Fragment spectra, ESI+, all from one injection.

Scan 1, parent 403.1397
165.0567 / 4, 241.0675 / 6 C11H13O6+, 246.0456 / 3, 327.0863 / 4 C18H15O6+, 355.0744 / 5, 369.0963 / 6 C20H17O7+, 370.1107 / 5, 373.0893 / 18 C19H17O8+, 387.1132 / 6, 403.1413 / 100 C21H23O8+ (precursor)
Annotation: Likely formula C21H22O8 ([M+H]+, ion C21H23O8+). RT 5.1 min.
Chance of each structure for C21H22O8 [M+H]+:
Hexamethylquercetagetin, COc1ccc(-c2oc3cc(OC)c(OC)c(OC)c3c(=O)c2OC)cc1OC: 26%
Nobiletin, COc1ccc(-c2cc(=O)c3c(OC)c(OC)c(OC)c(OC)c3o2)cc1OC: 4%
not listed: 70%

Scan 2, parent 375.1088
169.0101 / 7, 197.0072 / 4 C8H5O6+, 327.0511 / 14 C17H11O7+, 330.0404 / 5, 342.0693 / 4, 345.0613 / 48 C17H13O8+, 346.0677 / 6, 360.0872 / 8, 373.2574 / 14, 375.1079 / 100 C19H19O8+ (precursor)
Annotation: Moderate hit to skullcapflavone II, COc1cccc(O)c1-c1cc(=O)c2c(O)c(OC)c(OC)c(OC)c2o1; C19H18O8 as [M+H]+. The formula is firmer than the structure. RT 5.3 min.

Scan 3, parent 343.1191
281.0847 / 2, 282.0891 / 4, 285.0759 / 6 C16H13O5+, 297.0755 / 6 C17H13O5+, 299.0934 / 5, 309.0743 / 3 C18H13O5+, 313.0718 / 21 C17H13O6+, 327.0871 / 7 C18H15O6+, 328.0923 / 3, 343.1190 / 100 C19H19O6+ (precursor)
Annotation: [M+H]+ of Scutellarein tetramethyl ether (C19H18O6); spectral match. COc1ccc(-c2cc(=O)c3c(OC)c(OC)c(OC)cc3o2)cc1. RT 5.3 min.

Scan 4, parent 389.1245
313.0732 / 8, 328.0942 / 5, 331.0840 / 16, 332.0883 / 4, 356.0901 / 16, 357.0911 / 3, 359.0768 / 5 C18H15O8+, 373.0915 / 4 C19H17O8+, 374.0994 / 7, 389.1248 / 100 C20H21O8+ (precursor)
Annotation: Artemetin, COc1ccc(-c2oc3cc(OC)c(OC)c(O)c3c(=O)c2OC)cc1OC or a close isomer (C20H20O8, [M+H]+). RT 5.3 min.
Chance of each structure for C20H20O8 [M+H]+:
Artemetin, COc1ccc(-c2oc3cc(OC)c(OC)c(O)c3c(=O)c2OC)cc1OC: 22%
not listed: 78%

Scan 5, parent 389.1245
313.0698 / 7 C17H13O6+, 331.0799 / 13 C17H15O7+, 332.0859 / 2, 355.0811 / 2 C19H15O7+, 356.0912 / 11, 357.0956 / 3, 359.0757 / 3 C18H15O8+, 373.0922 / 2 C19H17O8+, 374.1018 / 7, 389.1242 / 100 C20H21O8+ (precursor)
Annotation: Formula C20H20O8, ion [M+H]+. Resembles Artemetin (COc1ccc(-c2oc3cc(OC)c(OC)c(O)c3c(=O)c2OC)cc1OC) but not peak for peak; possibly an isomer. RT 5.4 min.

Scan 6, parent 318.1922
107.0813 / 25, 135.0770 / 63, 163.0741 / 61 C10H11O2+, 167.1038 / 21, 181.1207 / 50 C11H17O2+, 195.1029 / 18, 209.1178 / 27 C12H17O3+, 241.1445 / 62 C13H21O4+, 269.1392 / 100 C14H21O5+, 270.1414 / 19
Annotation: Likely formula C15H24O6 ([M+NH4]+, ion C15H28NO6+). RT 5.7 min.

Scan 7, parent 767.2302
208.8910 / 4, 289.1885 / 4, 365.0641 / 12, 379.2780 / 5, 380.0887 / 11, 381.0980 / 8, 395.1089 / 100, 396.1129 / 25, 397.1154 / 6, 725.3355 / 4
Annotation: Composition C40H40NaO14+; not identified further. Likely class: Flavonoids. RT 5.7 min.

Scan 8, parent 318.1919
107.0822 / 25, 135.0774 / 48, 163.0743 / 95 C10H11O2+, 181.1203 / 56 C11H17O2+, 209.1181 / 26 C12H17O3+, 227.1278 / 15 C12H19O4+, 241.1441 / 58 C13H21O4+, 242.1467 / 13, 269.1382 / 100 C14H21O5+, 270.1444 / 21
Annotation: Likely formula C15H24O6 ([M+NH4]+, ion C15H28NO6+). RT 5.8 min.

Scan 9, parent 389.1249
169.0108 / 2, 197.0071 / 2 C8H5O6+, 341.0659 / 8 C18H13O7+, 342.0698 / 2, 356.0933 / 2, 359.0775 / 23 C18H15O8+, 360.0796 / 4, 373.0918 / 2 C19H17O8+, 374.0994 / 5, 389.1249 / 100 C20H21O8+ (precursor)
Annotation: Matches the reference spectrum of 5-Demethylnobiletin. Formula C20H20O8, ion [M+H]+, structure COc1ccc(-c2cc(=O)c3c(O)c(OC)c(OC)c(OC)c3o2)cc1OC. Isomers are not excluded. RT 6.0 min.

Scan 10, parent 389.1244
169.0106 / 2, 197.0076 / 2 C8H5O6+, 341.0667 / 7 C18H13O7+, 344.0539 / 2, 356.0852 / 2, 359.0781 / 22 C18H15O8+, 360.0820 / 4, 373.0948 / 2, 374.1010 / 3, 389.1241 / 100 C20H21O8+ (precursor)
Annotation: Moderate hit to 5-Demethylnobiletin, Oc1c(OC)c(OC)c(OC)c2oc(-c3ccc(OC)c(OC)c3)cc(=O)c12; C20H20O8 as [M+H]+. The formula is firmer than the structure. RT 6.1 min.

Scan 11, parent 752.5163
89.0570 / 8, 121.0637 / 5 C8H9O+, 133.0837 / 11, 147.0779 / 4, 165.0878 / 4, 233.1897 / 15 C16H25O+, 277.2172 / 16 C18H29O2+, 735.4898 / 12 C38H71O13+, 736.5008 / 8, 752.5188 / 100 C38H74NO13+ (precursor)
Annotation: Composition C38H74NO13+; not identified further. RT 7.6 min.

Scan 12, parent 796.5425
89.0546 / 7, 121.0626 / 4, 133.0835 / 15, 147.0758 / 3, 233.1886 / 17 C16H25O+, 277.2154 / 8 C18H29O2+, 779.5169 / 9 C40H75O14+, 780.5256 / 8, 793.5241 / 4, 796.5450 / 100 C40H78NO14+ (precursor)
Annotation: Composition C40H78NO14+; not identified further. RT 7.6 min.

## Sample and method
Organism or sample type: Citrus sinensis
Mass spectrometer: maXis 4G
Study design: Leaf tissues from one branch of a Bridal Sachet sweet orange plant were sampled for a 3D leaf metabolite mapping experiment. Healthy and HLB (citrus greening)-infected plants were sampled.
This injection: material: leaf; extract: ethanol (100%)
Study: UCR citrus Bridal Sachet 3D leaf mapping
